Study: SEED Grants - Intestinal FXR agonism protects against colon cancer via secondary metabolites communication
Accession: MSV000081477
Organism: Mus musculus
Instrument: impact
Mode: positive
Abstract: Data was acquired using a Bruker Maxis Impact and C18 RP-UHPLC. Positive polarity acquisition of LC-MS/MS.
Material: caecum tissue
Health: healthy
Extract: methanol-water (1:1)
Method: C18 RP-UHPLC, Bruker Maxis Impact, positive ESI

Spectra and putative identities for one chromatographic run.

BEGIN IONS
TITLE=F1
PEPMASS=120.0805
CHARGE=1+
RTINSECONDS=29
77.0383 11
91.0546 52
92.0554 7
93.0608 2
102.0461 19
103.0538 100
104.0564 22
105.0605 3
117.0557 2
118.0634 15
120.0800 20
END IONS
Composition C8H10N+; not identified further.
Fragment ions: 120.0800 precursor | 103.0538 C8H7+ (NH3 lost) | 102.0461 C8H6+• | 91.0546 C7H7+ (CH3N lost) | 77.0383 C6H5+ (C2H5N lost)

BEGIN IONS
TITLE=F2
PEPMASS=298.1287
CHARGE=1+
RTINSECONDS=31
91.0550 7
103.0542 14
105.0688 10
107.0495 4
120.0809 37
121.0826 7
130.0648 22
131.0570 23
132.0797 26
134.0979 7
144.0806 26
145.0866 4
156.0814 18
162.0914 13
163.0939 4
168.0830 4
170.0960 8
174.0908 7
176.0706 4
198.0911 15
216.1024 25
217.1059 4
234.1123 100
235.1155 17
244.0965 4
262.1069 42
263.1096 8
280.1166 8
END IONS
C14H20NO6+; most likely C14H19NO6 as [M+H]+. No structure assigned.
Chance of each structure for C14H19NO6 [M+H]+: O=C(O)C(Cc1ccccc1)NCC1(O)OCC(O)C1O 0.28 | O=CC(NC(Cc1ccccc1)C(=O)O)C(O)C(O)CO (in silico) 0.05 | O=C(O)C(Cc1ccccc1)N=CC(O)C(O)C(O)CO (in silico) 0.03 | something else 0.64
Fragment ions: 280.1166 C14H18NO5+ (H2O lost) | 262.1069 C14H16NO4+ (2 H2O lost) | 244.0965 C14H14NO3+ (3 H2O lost) | 234.1123 C13H16NO3+ (CH2O2 + H2O lost) | 216.1024 C13H14NO2+ (CH6O4 lost) | 198.0911 C13H12NO+ | 176.0706 C10H10NO2+ | 174.0908 C11H12NO+ | 170.0960 C12H12N+ | 162.0914 C10H12NO+ | 156.0814 C11H10N+ | 144.0806 C10H10N+ | 132.0797 C9H10N+ | 130.0648 C9H8N+ | 120.0809 C8H10N+ | 107.0495 C7H7O+ | 105.0688 C8H9+ | 103.0542 C8H7+ | 91.0550 C7H7+

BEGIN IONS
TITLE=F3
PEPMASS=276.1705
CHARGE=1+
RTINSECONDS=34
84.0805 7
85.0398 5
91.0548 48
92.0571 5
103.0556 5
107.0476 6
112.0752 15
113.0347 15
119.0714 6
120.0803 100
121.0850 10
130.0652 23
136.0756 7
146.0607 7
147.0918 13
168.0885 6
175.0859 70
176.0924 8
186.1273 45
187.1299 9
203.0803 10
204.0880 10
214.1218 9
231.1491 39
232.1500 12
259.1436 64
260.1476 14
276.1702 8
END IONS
Composition C15H22N3O2+; not identified further.
Chance of each structure for C15H21N3O2 [M+H]+: 3-(4-aminobutyl)-6-benzylpiperazine-2,5-dione, NCCCCC1NC(=O)C(Cc2ccccc2)NC1=O 0.41 | something else 0.59
Fragment ions: 276.1702 precursor | 259.1436 C15H19N2O2+ (NH3 lost) | 231.1491 C14H19N2O+ (CH3NO lost) | 214.1218 C14H16NO+ (CH6N2O lost) | 203.0803 C11H11N2O2+ (C4H11N lost) | 186.1273 C13H16N+ (C2H6N2O2 lost) | 175.0859 C10H11N2O+ | 147.0918 C9H11N2+ | 146.0607 C9H8NO+ | 136.0756 C8H10NO+ | 130.0652 C9H8N+ | 120.0803 C8H10N+ | 113.0347 C4H5N2O2+ | 112.0752 C6H10NO+ | 91.0548 C7H7+ | 85.0398 C3H5N2O+ | 84.0805 C5H10N+

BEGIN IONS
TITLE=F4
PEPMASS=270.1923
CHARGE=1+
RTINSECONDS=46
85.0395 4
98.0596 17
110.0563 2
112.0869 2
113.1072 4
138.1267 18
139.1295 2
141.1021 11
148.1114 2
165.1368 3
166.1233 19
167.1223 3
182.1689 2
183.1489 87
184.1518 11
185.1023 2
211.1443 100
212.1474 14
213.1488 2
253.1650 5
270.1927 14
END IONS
C12H24N5O2+; most likely C12H23N5O2 as [M+H]+. No structure assigned. Class: Carboxylic acids and derivatives.
Chance of each structure for C12H23N5O2 [M+H]+: cyclo(L-Leu-Arg), CC(C)CC1NC(=O)C(CCCNC(=N)N)NC1=O 0.44 | CCC(C)C1NC(=O)C(CCCNC(=N)N)NC1=O (in silico) 0.07 | something else 0.49
Fragment ions: 270.1927 precursor | 253.1650 C12H21N4O2+ (NH3 lost) | 211.1443 C11H19N2O2+ (CH5N3 lost) | 183.1489 C10H19N2O+ (C2H5N3O lost) | 166.1233 C10H16NO+ | 141.1021 C7H13N2O+ | 138.1267 C9H16N+ | 98.0596 C5H8NO+

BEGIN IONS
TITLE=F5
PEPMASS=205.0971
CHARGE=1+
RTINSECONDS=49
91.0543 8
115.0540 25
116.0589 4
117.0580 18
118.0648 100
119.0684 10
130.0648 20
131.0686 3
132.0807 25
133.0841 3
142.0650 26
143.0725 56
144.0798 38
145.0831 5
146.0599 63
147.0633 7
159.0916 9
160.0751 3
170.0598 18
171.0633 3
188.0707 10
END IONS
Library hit: Tryptophan; C11H12N2O2; [M+H]+; NC(Cc1c[nH]c2ccccc12)C(=O)O.
Fragment ions: 188.0707 C11H10NO2+ (NH3 lost) | 170.0598 C11H8NO+ (H2O + NH3 lost) | 159.0916 C10H11N2+ tryptophan immonium | 146.0599 C9H8NO+ (C2H5NO lost) | 144.0798 C10H10N+ (CH3NO2 lost) | 143.0725 C10H9N+• | 142.0650 C10H8N+ (CH5NO2 lost) | 132.0807 C9H10N+ (C2H3NO2 lost) | 130.0648 C9H8N+ indolylmethyl (quinolinium) | 118.0648 C8H8N+ (C3H5NO2 lost) | 117.0580 C8H7N+• | 115.0540 C9H7+ (C2H6N2O2 lost) | 91.0543 C7H7+

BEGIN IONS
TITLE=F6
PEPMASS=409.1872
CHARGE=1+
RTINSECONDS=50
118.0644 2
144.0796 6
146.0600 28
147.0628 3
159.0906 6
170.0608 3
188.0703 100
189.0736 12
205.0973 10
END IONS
Composition C22H25N4O4+; not identified further. Class: Indoles and derivatives.
Chance of each structure for C11H12N2O2 [2M+H]+: Tryptophan, NC(Cc1c[nH]c2ccccc12)C(=O)O 0.30 | something else 0.70
Fragment ions: 205.0973 C11H13N2O2+ | 188.0703 C11H10NO2+ | 159.0906 C10H11N2+ | 146.0600 C9H8NO+ | 144.0796 C10H10N+

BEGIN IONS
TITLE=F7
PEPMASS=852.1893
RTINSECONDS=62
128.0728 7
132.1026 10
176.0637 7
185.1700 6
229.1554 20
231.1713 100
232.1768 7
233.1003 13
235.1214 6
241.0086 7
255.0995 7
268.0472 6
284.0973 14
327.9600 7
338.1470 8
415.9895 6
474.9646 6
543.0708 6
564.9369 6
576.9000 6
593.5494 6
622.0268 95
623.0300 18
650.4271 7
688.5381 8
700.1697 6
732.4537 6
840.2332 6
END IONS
Not annotated.

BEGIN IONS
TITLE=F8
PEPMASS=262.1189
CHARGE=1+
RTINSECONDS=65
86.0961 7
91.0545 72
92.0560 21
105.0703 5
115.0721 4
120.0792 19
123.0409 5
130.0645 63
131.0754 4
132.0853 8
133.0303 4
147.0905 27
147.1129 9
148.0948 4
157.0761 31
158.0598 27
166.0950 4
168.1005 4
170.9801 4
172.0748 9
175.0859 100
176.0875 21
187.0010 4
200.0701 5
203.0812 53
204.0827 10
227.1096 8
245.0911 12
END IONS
Composition C13H16N3O3+; not identified further.
Chance of each structure for C13H12N2O3 [M+NH4]+: 1-acetyl-3-benzylidenepiperazine-2,5-dione, CC(=O)N1CC(=O)NC(=Cc2ccccc2)C1=O 0.15 | something else 0.85
Fragment ions: 245.0911 C13H13N2O3+ (NH3 lost) | 203.0812 C11H11N2O2+ (C2H5NO lost) | 200.0701 C12H10NO2+ (CH6N2O lost) | 175.0859 C10H11N2O+ (C3H5NO2 lost) | 172.0748 C11H10NO+ (C2H6N2O2 lost) | 158.0598 C10H8NO+ | 157.0761 C10H9N2+ | 147.0905 C9H11N2+ | 130.0645 C9H8N+ | 105.0703 C8H9+ | 91.0545 C7H7+ | 86.0961 C5H12N+

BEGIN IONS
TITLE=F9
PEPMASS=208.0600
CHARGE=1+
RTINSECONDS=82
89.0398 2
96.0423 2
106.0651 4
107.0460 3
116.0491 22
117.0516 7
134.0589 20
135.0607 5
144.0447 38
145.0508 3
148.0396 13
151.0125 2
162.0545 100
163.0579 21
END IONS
Composition C10H10NO4+; not identified further. Another ion of the same compound would help confirm this.
Fragment ions: 162.0545 C9H8NO2+ (CH2O2 lost) | 148.0396 C8H6NO2+ (C2H4O2 lost) | 144.0447 C9H6NO+ (CH2O2 + H2O lost) | 134.0589 C8H8NO+ (C2H2O3 lost) | 116.0491 C8H6N+ (C2H4O4 lost)

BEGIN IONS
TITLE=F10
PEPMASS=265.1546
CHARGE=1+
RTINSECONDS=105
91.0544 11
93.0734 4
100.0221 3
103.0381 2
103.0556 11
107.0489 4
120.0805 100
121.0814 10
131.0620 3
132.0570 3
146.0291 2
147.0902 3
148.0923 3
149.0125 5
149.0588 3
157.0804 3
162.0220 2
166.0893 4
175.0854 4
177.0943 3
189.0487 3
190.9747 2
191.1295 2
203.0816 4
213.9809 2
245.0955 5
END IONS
C14H21N2O3+; most likely C14H20N2O3 as [M+H]+. No structure assigned.
Chance of each structure for C14H20N2O3 [M+H]+: 2-(butylcarbamoylamino)-3-phenylpropanoic acid, CCCCNC(=O)NC(Cc1ccccc1)C(=O)O 0.16 | something else 0.84
Fragment ions: 120.0805 C8H10N+ | 91.0544 C7H7+

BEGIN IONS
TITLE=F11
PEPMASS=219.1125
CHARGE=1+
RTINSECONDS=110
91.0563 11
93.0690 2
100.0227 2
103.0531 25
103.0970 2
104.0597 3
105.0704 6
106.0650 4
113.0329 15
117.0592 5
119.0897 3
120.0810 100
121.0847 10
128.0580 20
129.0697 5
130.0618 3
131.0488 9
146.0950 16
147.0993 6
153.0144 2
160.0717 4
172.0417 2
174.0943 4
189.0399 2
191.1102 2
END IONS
Composition C12H15N2O2+; not identified further. Another ion of the same compound would help confirm this.
Fragment ions: 131.0488 C9H7O+ (C3H8N2O lost) | 129.0697 C10H9+ (C2H6N2O2 lost) | 120.0810 C8H10N+ (C4H5NO2 lost) | 105.0704 C8H9+ | 103.0531 C8H7+

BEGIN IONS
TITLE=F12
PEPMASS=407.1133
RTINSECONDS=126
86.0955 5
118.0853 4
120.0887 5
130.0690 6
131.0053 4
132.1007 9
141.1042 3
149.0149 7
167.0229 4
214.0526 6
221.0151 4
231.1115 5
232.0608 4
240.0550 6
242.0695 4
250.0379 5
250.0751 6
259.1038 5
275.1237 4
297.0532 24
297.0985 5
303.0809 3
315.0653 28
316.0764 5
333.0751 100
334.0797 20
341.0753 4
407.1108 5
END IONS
Not annotated.

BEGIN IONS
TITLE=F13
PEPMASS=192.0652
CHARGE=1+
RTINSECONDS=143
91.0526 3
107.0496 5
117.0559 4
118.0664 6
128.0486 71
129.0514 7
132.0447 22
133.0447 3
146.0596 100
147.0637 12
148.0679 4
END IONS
Putatively (2-oxo-2,3-dihydro-1H-indol-3-yl)acetic acid (C10H9NO3, [M+H]+): c12ccccc1C(CC(=O)O)C(O)=N2 Ambiguous: 2-oxo-1,2,3,4-tetrahydroquinoline-4-carboxylic acid (O=C1CC(C(=O)O)c2ccccc2N1) fits too.
Fragment ions: 146.0596 C9H8NO+ (CH2O2 lost) | 132.0447 C8H6NO+ (C2H4O2 lost) | 128.0486 C9H6N+ (CH2O2 + H2O lost)

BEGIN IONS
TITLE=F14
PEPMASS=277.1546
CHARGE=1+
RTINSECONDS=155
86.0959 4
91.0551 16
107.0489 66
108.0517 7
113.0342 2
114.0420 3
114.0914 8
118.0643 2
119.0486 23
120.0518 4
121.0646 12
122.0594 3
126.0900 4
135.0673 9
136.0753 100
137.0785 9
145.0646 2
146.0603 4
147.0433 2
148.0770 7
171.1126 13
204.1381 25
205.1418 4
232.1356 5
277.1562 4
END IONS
Formula C15H20N2O3, ion [M+H]+. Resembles Cyclo(Tyr-Leu) (CC(C)CC1NC(=O)C(Cc2ccc(O)cc2)NC1=O) but not peak for peak; possibly an isomer.
Fragment ions: 277.1562 precursor | 204.1381 C13H18NO+ (C2H3NO2 lost) | 171.1126 C8H15N2O2+ | 147.0433 C9H7O2+ | 136.0753 C8H10NO+ | 121.0646 C8H9O+ | 119.0486 C8H7O+ | 118.0643 C8H8N+ | 114.0914 C6H12NO+ | 113.0342 C4H5N2O2+ | 107.0489 C7H7O+ | 86.0959 C5H12N+

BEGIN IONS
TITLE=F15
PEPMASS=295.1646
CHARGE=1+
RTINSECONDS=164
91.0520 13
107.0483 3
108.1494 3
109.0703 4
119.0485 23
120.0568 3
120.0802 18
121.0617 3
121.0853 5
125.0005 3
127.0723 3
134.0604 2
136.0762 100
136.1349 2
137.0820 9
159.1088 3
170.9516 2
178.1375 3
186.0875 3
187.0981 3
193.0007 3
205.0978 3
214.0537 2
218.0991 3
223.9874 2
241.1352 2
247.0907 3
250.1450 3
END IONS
[M+H]+ of C15H22N2O4: H-Tyr-Leu-OH, CC(C)CC(NC(=O)C(N)Cc1ccc(O)cc1)C(=O)O, or an isomer much like it. Class: Carboxylic acids and derivatives.
Chance of each structure for C15H22N2O4 [M+H]+: H-Tyr-Leu-OH, CC(C)CC(NC(=O)C(N)Cc1ccc(O)cc1)C(=O)O 0.39 | H-Tyr-Ile-OH, CCC(C)C(NC(=O)C(N)Cc1ccc(O)cc1)C(=O)O 0.09 | something else 0.52
Fragment ions: 136.0762 C8H10NO+ | 120.0802 C8H10N+ | 119.0485 C8H7O+

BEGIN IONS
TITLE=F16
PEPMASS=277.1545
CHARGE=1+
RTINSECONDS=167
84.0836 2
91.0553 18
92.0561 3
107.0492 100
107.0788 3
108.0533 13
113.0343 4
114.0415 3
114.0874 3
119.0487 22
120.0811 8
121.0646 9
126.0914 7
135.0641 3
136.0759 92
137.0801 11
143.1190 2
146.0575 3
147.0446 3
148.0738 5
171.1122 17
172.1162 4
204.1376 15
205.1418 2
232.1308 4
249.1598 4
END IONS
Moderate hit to Cyclo(Tyr-Leu), CC(C)CC1NC(=O)C(Cc2ccc(O)cc2)NC1=O; C15H20N2O3 as [M+H]+. The formula is firmer than the structure.
Fragment ions: 249.1598 C14H21N2O2+ (CO lost) | 204.1376 C13H18NO+ (C2H3NO2 lost) | 171.1122 C8H15N2O2+ | 147.0446 C9H7O2+ | 136.0759 C8H10NO+ | 126.0914 C7H12NO+ | 121.0646 C8H9O+ | 119.0487 C8H7O+ | 113.0343 C4H5N2O2+ | 107.0492 C7H7O+

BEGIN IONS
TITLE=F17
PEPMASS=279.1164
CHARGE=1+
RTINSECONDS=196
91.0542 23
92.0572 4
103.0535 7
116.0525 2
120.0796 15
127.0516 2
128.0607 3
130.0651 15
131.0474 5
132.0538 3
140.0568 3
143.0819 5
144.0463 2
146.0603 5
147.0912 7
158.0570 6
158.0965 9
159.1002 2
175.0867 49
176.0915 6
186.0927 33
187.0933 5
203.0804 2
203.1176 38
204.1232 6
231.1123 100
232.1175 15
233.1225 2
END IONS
C14H19N2O2S+; most likely C14H18N2O2S as [M+H]+. No structure assigned. Class: Carboxylic acids and derivatives.
Chance of each structure for C14H18N2O2S [M+H]+: 3-benzyl-6-(2-methylsulfanylethyl)piperazine-2,5-dione, CSCCC1NC(=O)C(Cc2ccccc2)NC1=O (in silico) 0.21 | something else 0.79
Fragment ions: 231.1123 C13H15N2O2+ (CH4S lost) | 203.1176 C12H15N2O+ (C2H4OS lost) | 175.0867 C10H11N2O+ | 158.0965 C11H12N+ | 147.0912 C9H11N2+ | 146.0603 C9H8NO+ | 143.0819 C6H11N2O2+ | 130.0651 C9H8N+ | 103.0535 C8H7+ | 91.0542 C7H7+

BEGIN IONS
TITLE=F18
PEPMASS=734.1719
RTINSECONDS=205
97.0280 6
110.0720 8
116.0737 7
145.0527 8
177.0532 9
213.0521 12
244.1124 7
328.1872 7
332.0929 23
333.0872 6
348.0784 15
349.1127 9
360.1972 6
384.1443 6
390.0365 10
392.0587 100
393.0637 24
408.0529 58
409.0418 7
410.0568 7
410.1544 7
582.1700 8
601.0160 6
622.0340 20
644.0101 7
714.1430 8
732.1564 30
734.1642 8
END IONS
Not annotated.

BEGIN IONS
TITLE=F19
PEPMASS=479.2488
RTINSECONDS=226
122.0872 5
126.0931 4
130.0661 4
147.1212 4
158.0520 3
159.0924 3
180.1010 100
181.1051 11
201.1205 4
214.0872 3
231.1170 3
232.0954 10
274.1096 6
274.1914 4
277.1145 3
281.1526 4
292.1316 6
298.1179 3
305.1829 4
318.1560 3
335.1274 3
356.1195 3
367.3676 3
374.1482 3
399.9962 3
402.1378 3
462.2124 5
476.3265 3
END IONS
Unknown.

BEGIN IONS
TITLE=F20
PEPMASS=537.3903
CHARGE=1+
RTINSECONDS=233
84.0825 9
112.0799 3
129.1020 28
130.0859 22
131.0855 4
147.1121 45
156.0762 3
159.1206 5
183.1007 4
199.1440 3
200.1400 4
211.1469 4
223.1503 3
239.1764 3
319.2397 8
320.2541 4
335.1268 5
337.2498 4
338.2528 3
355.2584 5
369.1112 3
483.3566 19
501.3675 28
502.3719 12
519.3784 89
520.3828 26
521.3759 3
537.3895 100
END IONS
C30H53N2O6+; most likely C30H52N2O6 as [M+H]+. No structure assigned. Class: Steroids and steroid derivatives.
Fragment ions: 537.3895 precursor | 519.3784 C30H51N2O5+ (H2O lost) | 501.3675 C30H49N2O4+ (2 H2O lost) | 483.3566 C30H47N2O3+ (3 H2O lost) | 355.2584 C19H35N2O4+ | 211.1469 C16H19+ | 183.1007 C10H15O3+ | 147.1121 C6H15N2O2+ | 131.0855 C10H11+ | 130.0859 C6H12NO2+ | 129.1020 C6H13N2O+
